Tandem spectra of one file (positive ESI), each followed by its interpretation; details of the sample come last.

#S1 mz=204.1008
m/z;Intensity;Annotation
72.083;0.028;
84.046;0.101;
84.081;0.044;C5H10N+
86.100;0.034;
92.049;0.029;C6H6N+
98.100;0.035;
107.074;0.377;C7H9N+•
108.074;0.046;
112.111;0.031;
120.081;0.037;C8H10N+
125.046;0.047;
130.052;0.032;
132.079;0.059;
134.060;0.052;C8H8NO+
144.081;0.162;C10H10N+
146.097;0.055;C10H12N+
148.079;0.055;
156.077;0.034;
158.060;0.033;C10H8NO+
158.097;0.335;C11H12N+
159.102;0.052;
174.093;0.025;
186.091;0.072;C12H12NO+
187.098;0.153;C12H13NO+•
204.101;1.000;C12H14NO2+ precursor
Assignment: Ion formula C12H14NO2+; adduct and structure open. Eluted at 0.5 min.
Structure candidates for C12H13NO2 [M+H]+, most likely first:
Cc1ccc(Cc2ccc(CO)o2)cn1 (in silico), p=0.11
not listed, p=0.89

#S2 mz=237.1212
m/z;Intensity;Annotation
84.082;0.044;
103.054;0.195;C8H7+
110.073;0.092;
120.081;1.000;C8H10N+
124.036;0.043;
126.056;0.077;
129.102;0.044;C6H13N2O+
133.039;0.043;C7H5N2O+
147.067;0.045;
164.068;0.090;
174.052;0.054;
178.094;0.054;
192.065;0.180;C10H10NO3+
192.102;0.075;C11H14NO2+
202.089;0.043;
Assignment: C12H17N2O3+; most likely C12H16N2O3 as [M+H]+. No structure assigned. Eluted at 0.7 min.

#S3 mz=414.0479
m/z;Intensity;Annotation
70.070;0.067;
84.083;0.142;
85.030;0.512;
86.097;0.202;
97.030;0.081;
102.057;0.083;
107.050;0.051;
110.075;0.054;
116.074;0.083;
117.011;0.107;C5H6ClO+
120.080;0.088;
121.004;0.282;C4H6ClO2+
127.038;0.163;C6H7O3+
130.088;0.052;
132.102;0.078;
133.060;0.052;
136.078;0.052;
145.007;0.133;
156.074;0.057;
162.032;0.118;C6H9ClNO2+
163.016;0.478;C6H8ClO3+
164.026;0.081;C9H7ClN+
165.012;0.089;
168.103;0.048;
180.041;0.097;C6H11ClNO3+
180.980;0.241;
181.025;0.110;C6H10ClO4+
182.974;0.054;
198.992;1.000;C6H9Cl2O3+
199.995;0.049;
200.991;0.476;
215.139;0.069;
236.985;0.112;C6H12Cl3O3+
249.086;0.098;
267.123;0.066;
412.181;0.073;
Assignment: Ion formula C12H23Cl3NO8+; adduct and structure open. Eluted at 2.7 min.

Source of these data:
Sample origin: Homo sapiens
Acquired on: maXis
Preparation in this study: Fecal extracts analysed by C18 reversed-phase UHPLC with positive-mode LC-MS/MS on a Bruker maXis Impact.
Sample metadata: material: feces; method: C18 RP-UHPLC, positive mode, Bruker maXis Impact; treatment: baseline before ketone supplementation; time: baseline
Project: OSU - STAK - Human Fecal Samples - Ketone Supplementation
Keywords: fecal, ketone, human
MassIVE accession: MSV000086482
